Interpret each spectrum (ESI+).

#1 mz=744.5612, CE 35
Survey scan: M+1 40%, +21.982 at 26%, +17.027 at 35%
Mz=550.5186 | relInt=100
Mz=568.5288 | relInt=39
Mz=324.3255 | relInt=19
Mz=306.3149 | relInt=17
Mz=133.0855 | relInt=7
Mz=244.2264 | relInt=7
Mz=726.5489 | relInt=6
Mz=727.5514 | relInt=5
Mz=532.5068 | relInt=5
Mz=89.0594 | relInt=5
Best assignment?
C41H78NO10+; most likely C41H77NO10 as [M+H]+. No structure assigned. Confidence 0.90. RT 301 s.
Candidates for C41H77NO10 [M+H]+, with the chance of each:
- CCCCCCCCCCCCC(O)C(=O)NC(COC1OC(C(=O)O)C(O)C(O)C1O)C(O)CCCCCCCCCC1CC1CCCCCC: 50%
- other: 50%

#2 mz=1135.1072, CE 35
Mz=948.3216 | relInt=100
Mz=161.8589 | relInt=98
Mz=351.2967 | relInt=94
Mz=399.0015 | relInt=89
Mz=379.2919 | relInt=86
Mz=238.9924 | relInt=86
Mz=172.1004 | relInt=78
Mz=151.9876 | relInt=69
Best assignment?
No confident match or formula. RT 311 s.

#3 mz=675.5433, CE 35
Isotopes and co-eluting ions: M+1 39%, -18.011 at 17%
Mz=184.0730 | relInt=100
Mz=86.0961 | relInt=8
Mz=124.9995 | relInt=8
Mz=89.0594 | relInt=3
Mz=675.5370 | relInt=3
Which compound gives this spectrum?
Main product ions: 184.0730 C5H15NO4P+, 124.9995 C2H6O4P+, 86.0961 C5H12N+. sphingomyelin; SM 32:1;O2; C37H75N2O6P; [M+H]+. RT 312 s.

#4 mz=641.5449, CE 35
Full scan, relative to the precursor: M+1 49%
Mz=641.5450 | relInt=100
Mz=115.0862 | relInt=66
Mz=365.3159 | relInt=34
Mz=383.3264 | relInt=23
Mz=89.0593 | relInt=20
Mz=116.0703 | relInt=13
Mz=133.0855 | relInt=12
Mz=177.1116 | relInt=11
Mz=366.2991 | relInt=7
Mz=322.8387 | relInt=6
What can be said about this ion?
C37H73N2O6+; most likely C37H72N2O6 as [M+H]+. No structure assigned. Confidence 0.92. RT 314 s.
Candidates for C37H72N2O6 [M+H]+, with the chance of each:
- CC(C)CCCCCCCCCCCC(O)CC(=O)NC(CCCN)C(=O)OC(CCCCCCCCCC(C)C)CC(=O)O (in silico): 9%
- CC(C)CCCCCCCCCCCC(CC(=O)NC(CCCN)C(=O)O)OC(=O)CC(O)CCCCCCCCCC(C)C (in silico): 9%
- other: 82%

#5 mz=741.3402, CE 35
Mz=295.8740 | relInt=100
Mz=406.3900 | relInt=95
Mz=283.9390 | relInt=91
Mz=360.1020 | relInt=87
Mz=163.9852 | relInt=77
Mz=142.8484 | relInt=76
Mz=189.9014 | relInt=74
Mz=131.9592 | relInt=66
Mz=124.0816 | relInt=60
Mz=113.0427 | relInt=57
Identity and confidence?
Unassigned. RT 314 s.

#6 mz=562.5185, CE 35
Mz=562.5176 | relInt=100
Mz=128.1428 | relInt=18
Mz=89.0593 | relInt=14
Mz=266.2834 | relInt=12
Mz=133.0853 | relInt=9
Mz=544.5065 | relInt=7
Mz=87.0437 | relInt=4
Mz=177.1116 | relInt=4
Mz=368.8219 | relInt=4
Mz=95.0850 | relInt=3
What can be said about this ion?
Ion formula C36H68NO3+; adduct and structure open. Confidence 0.93. RT 316 s.

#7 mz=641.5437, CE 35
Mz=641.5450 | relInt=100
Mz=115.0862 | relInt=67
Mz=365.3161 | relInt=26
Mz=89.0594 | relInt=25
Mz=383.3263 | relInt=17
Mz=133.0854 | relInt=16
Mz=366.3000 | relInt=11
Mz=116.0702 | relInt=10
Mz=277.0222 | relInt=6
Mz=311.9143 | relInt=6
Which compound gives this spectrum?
Main product ions: 383.3263 C22H43N2O3+, 366.3000 C22H40NO3+, 365.3161 C22H41N2O2+, 115.0862 C5H11N2O+. C37H73N2O6+; most likely C37H72N2O6 as [M+H]+. No structure assigned. Confidence 0.93. RT 317 s.
Candidates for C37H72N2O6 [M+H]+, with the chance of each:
- CC(C)CCCCCCCCCCCC(O)CC(=O)NC(CCCN)C(=O)OC(CCCCCCCCCC(C)C)CC(=O)O (in silico): 9%
- CC(C)CCCCCCCCCCCC(CC(=O)NC(CCCN)C(=O)O)OC(=O)CC(O)CCCCCCCCCC(C)C (in silico): 9%
- other: 82%

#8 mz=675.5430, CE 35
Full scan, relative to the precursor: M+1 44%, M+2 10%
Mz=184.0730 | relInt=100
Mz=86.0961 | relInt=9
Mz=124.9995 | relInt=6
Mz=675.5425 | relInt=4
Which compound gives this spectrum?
Main product ions: 184.0730 C5H15NO4P+, 86.0961 C5H12N+. C37H76N2O6P+; most likely C37H75N2O6P as [M+H]+. No structure assigned. Confidence 0.96. RT 318 s.

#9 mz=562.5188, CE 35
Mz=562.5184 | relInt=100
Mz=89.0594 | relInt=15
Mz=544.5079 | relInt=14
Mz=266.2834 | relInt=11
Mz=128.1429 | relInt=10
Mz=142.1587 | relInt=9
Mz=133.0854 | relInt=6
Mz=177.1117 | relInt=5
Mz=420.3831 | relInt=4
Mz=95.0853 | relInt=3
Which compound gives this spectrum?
Ion formula C36H68NO3+; adduct and structure open. Confidence 0.93. RT 319 s.

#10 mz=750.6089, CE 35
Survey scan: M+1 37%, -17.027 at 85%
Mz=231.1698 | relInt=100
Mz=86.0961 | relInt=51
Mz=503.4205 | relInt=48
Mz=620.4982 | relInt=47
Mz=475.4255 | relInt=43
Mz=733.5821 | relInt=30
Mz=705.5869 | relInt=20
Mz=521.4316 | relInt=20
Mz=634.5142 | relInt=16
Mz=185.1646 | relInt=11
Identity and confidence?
C45H81N3NaO4+ fits the precursor and fragments; [M+Na]+ of C45H81N3O4. Structure not assigned. RT 319 s.

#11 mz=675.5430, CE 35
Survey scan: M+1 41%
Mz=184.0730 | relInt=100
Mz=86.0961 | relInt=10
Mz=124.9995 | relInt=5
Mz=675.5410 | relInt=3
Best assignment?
Lipid: SM 32:1;O2 (C37H75N2O6P, [M+H]+). Only the total of carbons and double bonds is known. RT 321 s.

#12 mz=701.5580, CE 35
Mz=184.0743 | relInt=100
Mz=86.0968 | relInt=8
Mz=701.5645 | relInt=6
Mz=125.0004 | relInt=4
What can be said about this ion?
Assigned ions: 184.0743 C12H10NO+, 125.0004 C2H6O4P+, 86.0968 C5H12N+. [M+H]+ of SM 34:2;O2, C39H77N2O6P. Confidence 0.96. RT 322 s.

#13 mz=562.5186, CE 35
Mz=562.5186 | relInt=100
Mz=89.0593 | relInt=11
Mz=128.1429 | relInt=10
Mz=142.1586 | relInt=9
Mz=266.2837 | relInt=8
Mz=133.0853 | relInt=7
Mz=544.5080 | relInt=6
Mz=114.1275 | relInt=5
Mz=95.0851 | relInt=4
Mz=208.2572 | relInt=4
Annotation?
Ion formula C36H68NO3+; adduct and structure open. Confidence 0.93. RT 322 s.

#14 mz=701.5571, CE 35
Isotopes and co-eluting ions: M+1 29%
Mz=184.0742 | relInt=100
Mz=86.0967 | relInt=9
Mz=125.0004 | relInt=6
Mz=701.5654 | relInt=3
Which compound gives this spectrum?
Fragments are those of a sphingomyelin. Mass fits SM 34:2;O2, C39H77N2O6P, as [M+H]+. RT 328 s.

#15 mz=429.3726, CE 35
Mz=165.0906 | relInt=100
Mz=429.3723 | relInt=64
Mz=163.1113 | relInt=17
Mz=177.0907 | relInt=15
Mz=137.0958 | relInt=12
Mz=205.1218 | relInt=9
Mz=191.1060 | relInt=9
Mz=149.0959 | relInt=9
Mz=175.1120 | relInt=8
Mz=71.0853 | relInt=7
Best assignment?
Ion formula C29H49O2+; adduct and structure open. Confidence 0.98. RT 328 s.

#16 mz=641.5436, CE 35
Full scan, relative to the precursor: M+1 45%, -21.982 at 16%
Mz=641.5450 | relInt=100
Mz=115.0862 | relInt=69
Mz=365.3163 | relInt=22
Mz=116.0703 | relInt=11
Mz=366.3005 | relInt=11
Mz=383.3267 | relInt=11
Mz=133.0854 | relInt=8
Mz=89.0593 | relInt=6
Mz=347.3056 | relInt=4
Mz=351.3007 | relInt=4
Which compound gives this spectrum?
C37H73N2O6+; most likely C37H72N2O6 as [M+H]+. No structure assigned. Likely class: Carboxylic acids and derivatives. Confidence 0.92. RT 331 s.
Candidates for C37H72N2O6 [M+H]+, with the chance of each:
- CC(C)CCCCCCCCCCCC(O)CC(=O)NC(CCCN)C(=O)OC(CCCCCCCCCC(C)C)CC(=O)O (in silico): 9%
- CC(C)CCCCCCCCCCCC(CC(=O)NC(CCCN)C(=O)O)OC(=O)CC(O)CCCCCCCCCC(C)C (in silico): 9%
- other: 82%

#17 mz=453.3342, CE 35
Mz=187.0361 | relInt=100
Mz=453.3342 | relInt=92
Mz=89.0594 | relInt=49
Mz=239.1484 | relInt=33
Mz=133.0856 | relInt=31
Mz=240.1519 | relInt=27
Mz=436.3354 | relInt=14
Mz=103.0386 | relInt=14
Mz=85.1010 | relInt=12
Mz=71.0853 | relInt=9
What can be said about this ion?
Ion formula C28H46NaO3+; adduct and structure open. Another ion of the same compound would help confirm this. Confidence 0.95. RT 331 s.

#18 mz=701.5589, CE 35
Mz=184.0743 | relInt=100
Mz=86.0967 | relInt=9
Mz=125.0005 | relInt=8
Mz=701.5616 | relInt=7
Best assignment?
[M+H]+ of SM 34:2;O2, C39H77N2O6P. Confidence 0.97. RT 331 s.

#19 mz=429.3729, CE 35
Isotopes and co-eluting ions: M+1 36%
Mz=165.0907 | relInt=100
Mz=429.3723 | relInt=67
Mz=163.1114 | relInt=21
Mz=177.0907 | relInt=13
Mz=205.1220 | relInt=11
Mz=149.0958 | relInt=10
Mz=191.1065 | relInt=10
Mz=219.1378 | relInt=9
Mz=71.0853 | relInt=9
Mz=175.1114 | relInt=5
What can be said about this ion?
Assigned ions: 205.1220 C13H17O2+, 191.1065 C12H15O2+, 177.0907 C11H13O2+, 165.0907 C10H13O2+, 163.1114 C11H15O+, 149.0958 C10H13O+. Ion formula C29H49O2+; adduct and structure open. Likely class: Prenol lipids. Confidence 0.99. RT 334 s.

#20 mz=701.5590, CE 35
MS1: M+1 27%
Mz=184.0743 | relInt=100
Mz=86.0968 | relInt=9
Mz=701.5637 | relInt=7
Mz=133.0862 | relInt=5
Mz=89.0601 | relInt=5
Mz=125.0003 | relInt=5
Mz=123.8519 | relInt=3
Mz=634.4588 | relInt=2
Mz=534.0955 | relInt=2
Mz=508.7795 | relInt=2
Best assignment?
Fragment formulas: 184.0743 C12H10NO+, 125.0003 C2H6O4P+, 86.0968 C5H12N+. [M+H]+ of SM 34:2;O2, C39H77N2O6P. Confidence 0.94. RT 335 s.

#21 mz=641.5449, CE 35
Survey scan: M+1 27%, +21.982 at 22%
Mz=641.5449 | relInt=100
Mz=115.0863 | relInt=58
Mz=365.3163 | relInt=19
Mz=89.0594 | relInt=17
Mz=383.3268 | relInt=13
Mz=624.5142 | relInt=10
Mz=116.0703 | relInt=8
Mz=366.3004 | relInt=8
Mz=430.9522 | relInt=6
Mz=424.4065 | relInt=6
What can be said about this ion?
Fragments: 365.3163 C22H41N2O2+, 115.0863 C5H11N2O+. C37H73N2O6+; most likely C37H72N2O6 as [M+H]+. No structure assigned. Confidence 0.90. RT 337 s.
Candidates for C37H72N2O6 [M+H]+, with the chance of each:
- CC(C)CCCCCCCCCCCC(O)CC(=O)NC(CCCN)C(=O)OC(CCCCCCCCCC(C)C)CC(=O)O (in silico): 9%
- CC(C)CCCCCCCCCCCC(CC(=O)NC(CCCN)C(=O)O)OC(=O)CC(O)CCCCCCCCCC(C)C (in silico): 9%
- other: 82%

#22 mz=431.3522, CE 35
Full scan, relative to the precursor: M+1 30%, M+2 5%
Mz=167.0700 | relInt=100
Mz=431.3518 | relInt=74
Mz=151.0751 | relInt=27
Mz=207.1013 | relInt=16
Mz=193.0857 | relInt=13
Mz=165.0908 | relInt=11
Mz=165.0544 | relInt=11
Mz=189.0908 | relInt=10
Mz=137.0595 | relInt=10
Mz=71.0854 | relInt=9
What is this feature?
Ion formula C28H47O3+; adduct and structure open. Confidence 0.99. RT 338 s.

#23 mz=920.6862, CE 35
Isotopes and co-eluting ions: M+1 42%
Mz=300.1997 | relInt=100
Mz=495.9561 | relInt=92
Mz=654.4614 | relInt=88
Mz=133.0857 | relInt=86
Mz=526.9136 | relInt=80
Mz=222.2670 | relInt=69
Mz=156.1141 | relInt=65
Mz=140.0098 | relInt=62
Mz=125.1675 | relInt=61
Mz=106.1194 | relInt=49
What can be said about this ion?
Not annotated. RT 339 s.

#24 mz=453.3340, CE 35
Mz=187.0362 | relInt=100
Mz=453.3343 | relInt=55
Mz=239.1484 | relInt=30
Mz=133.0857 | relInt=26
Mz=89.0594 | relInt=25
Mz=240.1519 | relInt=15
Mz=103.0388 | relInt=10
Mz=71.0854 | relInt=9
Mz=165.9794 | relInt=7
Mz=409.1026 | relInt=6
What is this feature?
Ion formula C28H46NaO3+; adduct and structure open. Another ion of the same compound would help confirm this. Confidence 0.95. RT 339 s.

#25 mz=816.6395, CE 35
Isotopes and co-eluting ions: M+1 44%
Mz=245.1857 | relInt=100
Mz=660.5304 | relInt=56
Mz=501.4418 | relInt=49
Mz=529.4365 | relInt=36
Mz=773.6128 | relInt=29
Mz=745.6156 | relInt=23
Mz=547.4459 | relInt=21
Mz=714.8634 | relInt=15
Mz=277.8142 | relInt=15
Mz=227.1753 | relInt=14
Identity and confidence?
Unknown. RT 340 s.

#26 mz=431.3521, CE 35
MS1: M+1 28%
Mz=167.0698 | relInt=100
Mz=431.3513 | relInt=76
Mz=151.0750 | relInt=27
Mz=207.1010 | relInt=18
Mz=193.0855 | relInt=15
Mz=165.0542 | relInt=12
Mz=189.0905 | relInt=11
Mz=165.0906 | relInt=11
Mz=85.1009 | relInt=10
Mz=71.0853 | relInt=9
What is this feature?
Ion formula C28H47O3+; adduct and structure open. Confidence 0.99. RT 341 s.

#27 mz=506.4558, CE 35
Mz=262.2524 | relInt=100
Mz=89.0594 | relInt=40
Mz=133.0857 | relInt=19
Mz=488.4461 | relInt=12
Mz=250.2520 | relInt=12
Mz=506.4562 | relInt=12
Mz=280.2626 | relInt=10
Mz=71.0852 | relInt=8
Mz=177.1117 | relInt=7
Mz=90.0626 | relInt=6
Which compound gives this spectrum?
C32H60NO3+; most likely C32H59NO3 as [M+H]+. No structure assigned. Confidence 0.94. RT 342 s.

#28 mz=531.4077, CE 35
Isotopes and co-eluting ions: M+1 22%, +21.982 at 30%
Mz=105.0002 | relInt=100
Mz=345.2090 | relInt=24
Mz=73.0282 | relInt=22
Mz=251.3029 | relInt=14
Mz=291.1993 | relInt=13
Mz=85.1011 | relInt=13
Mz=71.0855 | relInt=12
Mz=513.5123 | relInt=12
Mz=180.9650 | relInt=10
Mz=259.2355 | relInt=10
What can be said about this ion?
Assigned ions: 345.2090 C18H33O4S+, 105.0002 C3H5O2S+, 73.0282 C3H5O2+. C30H59O5S+; most likely C30H58O5S as [M+H]+. No structure assigned. Likely class: Carboxylic acids and derivatives. Confidence 0.92. RT 343 s.
Candidates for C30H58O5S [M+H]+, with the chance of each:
- Didodecyl 3,3'-sulphinylbispropionate, CCCCCCCCCCCCOC(=O)CC[S+]([O-])CCC(=O)OCCCCCCCCCCCC: 30%
- CCCCCCCCCCCCOC(=O)CCSCCC(=O)OCCCCCCC(O)CCCCC: 4%
- CCCCCCCCCCCCOC(=O)CCSCC(O)C(=O)OCCCCCCCCCCCC: 3%
- CCCCCCCCCCCCOC(=O)CCSCCC(=O)OCCCCCCCCCCCCO (in silico): 3%
- other: 60%

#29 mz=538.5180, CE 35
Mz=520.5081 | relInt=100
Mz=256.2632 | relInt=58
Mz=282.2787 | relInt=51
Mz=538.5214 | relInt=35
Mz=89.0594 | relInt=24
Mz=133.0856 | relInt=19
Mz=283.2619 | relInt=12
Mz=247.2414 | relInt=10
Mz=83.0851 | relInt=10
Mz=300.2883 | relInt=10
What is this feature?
Fragments: 520.5081 C34H66NO2+, 282.2787 C18H36NO+, 256.2632 C16H34NO+. Ion formula C34H68NO3+; adduct and structure open. Likely class: Sphingolipids. Confidence 1.00. RT 357 s.

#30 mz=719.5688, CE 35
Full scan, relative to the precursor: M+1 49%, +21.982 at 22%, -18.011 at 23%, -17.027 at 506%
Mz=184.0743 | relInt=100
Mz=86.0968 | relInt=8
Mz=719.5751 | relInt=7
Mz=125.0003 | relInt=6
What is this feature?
C39H80N2O7P+; most likely C39H79N2O7P as [M+H]+. No structure assigned. Confidence 0.90. RT 359 s.

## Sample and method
Organism: Homo sapiens
Instrument: Obitrap ID-X Tribrid
Sample: time: 219 days post-mortem; clinical group: deceased body donor; method: reversed-phase C18, positive ESI, lipidomics; decomposition stage: Skeletonised; material: tibial bone
Title: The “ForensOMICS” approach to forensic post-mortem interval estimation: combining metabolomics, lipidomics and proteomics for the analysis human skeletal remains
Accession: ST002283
